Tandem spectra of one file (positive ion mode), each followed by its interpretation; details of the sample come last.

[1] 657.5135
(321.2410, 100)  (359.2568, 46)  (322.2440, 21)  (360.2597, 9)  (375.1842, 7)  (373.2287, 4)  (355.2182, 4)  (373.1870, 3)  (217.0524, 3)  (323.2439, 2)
Likely formula C39H70O6 ([M+Na]+, ion C39H70NaO6+). Estimated probability 0.95. Elutes at 9.0 min.

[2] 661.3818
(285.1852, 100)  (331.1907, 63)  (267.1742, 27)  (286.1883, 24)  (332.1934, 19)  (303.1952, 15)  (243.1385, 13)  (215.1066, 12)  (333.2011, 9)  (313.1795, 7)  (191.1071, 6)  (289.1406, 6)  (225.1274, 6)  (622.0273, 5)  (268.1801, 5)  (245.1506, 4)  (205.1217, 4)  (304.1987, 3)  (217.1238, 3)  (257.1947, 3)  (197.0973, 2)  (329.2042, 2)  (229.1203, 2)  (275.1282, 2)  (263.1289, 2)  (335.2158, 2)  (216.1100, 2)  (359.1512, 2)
The ion is C40H53O8+. Estimated probability 0.99. Elutes at 6.3 min.
Fragment ions: m/z 191.1071 C12H15O2+ | m/z 205.1217 C13H17O2+ | m/z 215.1066 C14H15O2+ | m/z 225.1274 C16H17O+ | m/z 243.1385 C16H19O2+ | m/z 245.1506 C16H21O2+ | m/z 267.1742 C19H23O+ | m/z 285.1852 C19H25O2+ | m/z 289.1406 C17H21O4+ | m/z 303.1952 C19H27O3+ | m/z 313.1795 C20H25O3+ | m/z 331.1907 C20H27O4+

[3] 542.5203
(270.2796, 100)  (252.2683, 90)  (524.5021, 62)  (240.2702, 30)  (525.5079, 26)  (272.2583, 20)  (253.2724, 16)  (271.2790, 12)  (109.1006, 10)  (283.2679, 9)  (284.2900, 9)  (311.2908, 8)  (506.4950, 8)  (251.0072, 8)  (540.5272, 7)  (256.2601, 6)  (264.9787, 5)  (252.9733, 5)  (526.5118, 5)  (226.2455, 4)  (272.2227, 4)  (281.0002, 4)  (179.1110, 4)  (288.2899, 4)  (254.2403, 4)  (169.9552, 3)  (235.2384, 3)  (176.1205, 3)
Likely formula C33H67NO4 ([M+H]+, ion C33H68NO4+). Estimated probability 0.97. Elutes at 16.1 min.
Fragment ions: m/z 109.1006 C8H13+ | m/z 240.2702 C16H34N+ | m/z 252.2683 C17H34N+ | m/z 270.2796 C17H36NO+ | m/z 272.2227 C15H30NO3+ | m/z 272.2583 C16H34NO2+ | m/z 311.2908 C20H39O2+ | m/z 506.4950 C33H64NO2+ | m/z 524.5021 C33H66NO3+

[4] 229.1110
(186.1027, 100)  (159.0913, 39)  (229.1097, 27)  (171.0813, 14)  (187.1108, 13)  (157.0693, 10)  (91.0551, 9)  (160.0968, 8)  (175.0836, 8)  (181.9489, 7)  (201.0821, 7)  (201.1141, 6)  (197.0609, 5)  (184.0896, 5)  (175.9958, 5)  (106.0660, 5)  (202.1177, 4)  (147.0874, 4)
Likely formula C12H12N4O ([M+H]+, ion C12H13N4O+). Estimated probability 0.90. Elutes at 2.4 min.
Fragment ions: m/z 91.0551 C7H7+ | m/z 106.0660 C7H8N+ | m/z 159.0913 C10H11N2+ | m/z 186.1027 C11H12N3+ | m/z 201.1141 C11H13N4+ | m/z 229.1097 C12H13N4O+ precursor

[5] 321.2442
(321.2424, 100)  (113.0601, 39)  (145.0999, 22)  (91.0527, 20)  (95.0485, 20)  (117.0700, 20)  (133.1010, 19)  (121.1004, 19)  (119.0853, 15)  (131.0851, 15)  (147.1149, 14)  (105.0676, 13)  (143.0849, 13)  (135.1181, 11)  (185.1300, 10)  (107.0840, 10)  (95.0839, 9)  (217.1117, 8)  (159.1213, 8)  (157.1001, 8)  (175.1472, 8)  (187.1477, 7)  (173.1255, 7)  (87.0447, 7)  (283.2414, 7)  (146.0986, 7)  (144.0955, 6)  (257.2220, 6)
The ion is C20H33O3+. Estimated probability 1.00. Elutes at 9.0 min.
Fragment ions: m/z 87.0447 C4H7O2+ | m/z 91.0527 C7H7+ | m/z 95.0485 C6H7O+ | m/z 95.0839 C7H11+ | m/z 107.0840 C8H11+ | m/z 113.0601 C6H9O2+ | m/z 117.0700 C9H9+ | m/z 119.0853 C9H11+ | m/z 121.1004 C9H13+ | m/z 131.0851 C10H11+ | m/z 133.1010 C10H13+ | m/z 135.1181 C10H15+ | m/z 143.0849 C11H11+ | m/z 145.0999 C11H13+ | m/z 147.1149 C11H15+ | m/z 157.1001 C12H13+ | m/z 175.1472 C13H19+ | m/z 187.1477 C14H19+ | m/z 321.2424 C20H33O3+ precursor

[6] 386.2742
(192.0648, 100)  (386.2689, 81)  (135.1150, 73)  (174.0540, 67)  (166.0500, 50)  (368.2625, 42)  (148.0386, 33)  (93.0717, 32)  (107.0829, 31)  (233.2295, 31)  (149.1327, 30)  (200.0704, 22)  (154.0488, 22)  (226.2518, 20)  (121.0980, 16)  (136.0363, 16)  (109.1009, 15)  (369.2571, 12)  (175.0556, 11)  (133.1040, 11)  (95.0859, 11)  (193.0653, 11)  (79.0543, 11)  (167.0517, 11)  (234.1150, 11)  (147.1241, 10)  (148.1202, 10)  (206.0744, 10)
The ion is C24H36NO3+. Estimated probability 0.98. Elutes at 6.2 min.
Fragment ions: m/z 79.0543 C6H7+ | m/z 93.0717 C7H9+ | m/z 95.0859 C7H11+ | m/z 109.1009 C8H13+ | m/z 135.1150 C10H15+ | m/z 148.0386 C8H6NO2+ | m/z 149.1327 C11H17+ | m/z 154.0488 C7H8NO3+ | m/z 166.0500 C8H8NO3+ | m/z 174.0540 C10H8NO2+ | m/z 192.0648 C10H10NO3+ | m/z 200.0704 C12H10NO2+ | m/z 234.1150 C13H16NO3+ | m/z 368.2625 C24H34NO2+ | m/z 386.2689 C24H36NO3+ precursor

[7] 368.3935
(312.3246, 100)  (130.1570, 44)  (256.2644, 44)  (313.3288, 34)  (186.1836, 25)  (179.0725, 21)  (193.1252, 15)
Likely formula C24H49NO ([M+H]+, ion C24H50NO+). Estimated probability 0.96. Elutes at 15.8 min.
Fragment ions: m/z 130.1570 C8H20N+ | m/z 186.1836 C11H24NO+ | m/z 256.2644 C16H34NO+ | m/z 312.3246 C20H42NO+
Possible structures for C24H49NO [M+H]+ (probability): N,N-dibutylhexadecanamide, CCCCCCCCCCCCCCCC(=O)N(CCCC)CCCC (0.29) | CCCCCCCCCCCCCCCC(=O)N(CC(C)C)CC(C)C (in silico) (0.10) | not listed (0.61)

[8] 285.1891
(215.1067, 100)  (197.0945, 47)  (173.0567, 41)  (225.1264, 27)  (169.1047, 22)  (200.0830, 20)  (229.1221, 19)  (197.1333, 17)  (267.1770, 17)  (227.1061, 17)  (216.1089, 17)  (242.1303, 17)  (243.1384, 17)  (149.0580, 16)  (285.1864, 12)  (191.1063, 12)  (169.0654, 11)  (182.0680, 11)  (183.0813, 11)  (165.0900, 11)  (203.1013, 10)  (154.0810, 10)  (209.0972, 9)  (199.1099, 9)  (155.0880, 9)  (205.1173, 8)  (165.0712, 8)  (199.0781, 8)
The ion is C19H25O2+. Estimated probability 1.00. Elutes at 6.3 min.
Fragment ions: m/z 149.0580 C9H9O2+ | m/z 165.0900 C10H13O2+ | m/z 169.0654 C12H9O+ | m/z 183.0813 C13H11O+ | m/z 191.1063 C12H15O2+ | m/z 197.0945 C14H13O+ | m/z 197.1333 C15H17+ | m/z 199.1099 C14H15O+ | m/z 215.1067 C14H15O2+ | m/z 225.1264 C16H17O+ | m/z 227.1061 C15H15O2+ | m/z 229.1221 C15H17O2+ | m/z 243.1384 C16H19O2+ | m/z 267.1770 C19H23O+ | m/z 285.1864 C19H25O2+ precursor

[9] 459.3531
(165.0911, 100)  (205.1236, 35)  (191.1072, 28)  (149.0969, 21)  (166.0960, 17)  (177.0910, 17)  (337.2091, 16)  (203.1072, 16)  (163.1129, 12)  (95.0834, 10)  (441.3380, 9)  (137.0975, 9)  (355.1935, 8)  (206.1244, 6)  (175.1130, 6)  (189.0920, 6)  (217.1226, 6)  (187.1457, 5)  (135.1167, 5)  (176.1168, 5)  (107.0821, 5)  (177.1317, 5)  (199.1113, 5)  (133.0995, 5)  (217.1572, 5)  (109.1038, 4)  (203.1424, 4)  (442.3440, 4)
The ion is C29H47O4+. Estimated probability 1.00. Elutes at 10.8 min.
Fragment ions: m/z 133.0995 C10H13+ | m/z 135.1167 C10H15+ | m/z 137.0975 C9H13O+ | m/z 149.0969 C10H13O+ | m/z 163.1129 C11H15O+ | m/z 165.0911 C10H13O2+ | m/z 175.1130 C12H15O+ | m/z 177.0910 C11H13O2+ | m/z 189.0920 C12H13O2+ | m/z 191.1072 C12H15O2+ | m/z 199.1113 C14H15O+ | m/z 203.1072 C13H15O2+ | m/z 203.1424 C14H19O+ | m/z 205.1236 C13H17O2+ | m/z 217.1226 C14H17O2+ | m/z 217.1572 C15H21O+ | m/z 441.3380 C29H45O3+
Possible structures for C29H46O4 [M+H]+ (probability): CC(=CCCC(C)CCCC(C)CCCC1(C)CCc2c(C)c(O)c(C)c(C)c2O1)C(=O)O (in silico) (0.14) | Cc1c(C)c2c(c(C=O)c1O)CCC(C)(C(=O)CCC(C)CCCC(C)CCCC(C)C)O2 (0.10) | not listed (0.76)

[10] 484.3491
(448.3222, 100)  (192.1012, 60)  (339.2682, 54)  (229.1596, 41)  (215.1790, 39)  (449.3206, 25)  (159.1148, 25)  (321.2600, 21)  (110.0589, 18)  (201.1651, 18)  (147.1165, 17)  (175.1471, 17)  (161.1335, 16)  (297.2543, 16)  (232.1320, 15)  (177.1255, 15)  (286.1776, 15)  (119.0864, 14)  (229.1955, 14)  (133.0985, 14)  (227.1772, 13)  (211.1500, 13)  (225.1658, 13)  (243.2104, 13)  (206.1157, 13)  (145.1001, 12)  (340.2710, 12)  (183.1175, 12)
Likely formula C30H45NO4 ([M+H]+, ion C30H46NO4+). Estimated probability 0.96. Elutes at 6.1 min.
Fragment ions: m/z 110.0589 C6H8NO+ | m/z 119.0864 C9H11+ | m/z 145.1001 C11H13+ | m/z 147.1165 C11H15+ | m/z 159.1148 C12H15+ | m/z 161.1335 C12H17+ | m/z 175.1471 C13H19+ | m/z 177.1255 C12H17O+ | m/z 183.1175 C14H15+ | m/z 192.1012 C11H14NO2+ | m/z 201.1651 C15H21+ | m/z 206.1157 C12H16NO2+ | m/z 211.1500 C16H19+ | m/z 215.1790 C16H23+ | m/z 225.1658 C17H21+ | m/z 227.1772 C17H23+ | m/z 229.1596 C16H21O+ | m/z 229.1955 C17H25+ | m/z 232.1320 C14H18NO2+ | m/z 243.2104 C18H27+ | m/z 286.1776 C18H24NO2+ | m/z 297.2543 C22H33+ | m/z 321.2600 C24H33+ | m/z 339.2682 C24H35O+ | m/z 448.3222 C30H42NO2+
Possible structures for C30H45NO4 [M+H]+ (probability): CC(CCC(=O)Nc1ccccc1O)C1CCC2C3CCC4CC(O)CCC4(C)C3CC(O)C12C (in silico) (0.13) | not listed (0.87)

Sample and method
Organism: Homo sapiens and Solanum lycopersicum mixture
Instrument: maXis
This injection: serum percent: 0; material: mixture of human serum (NIST SRM 1950), human fecal extracts and tomato seedling extract; extract: 70/30 methanol/water, SPE Oasis HLB
Study: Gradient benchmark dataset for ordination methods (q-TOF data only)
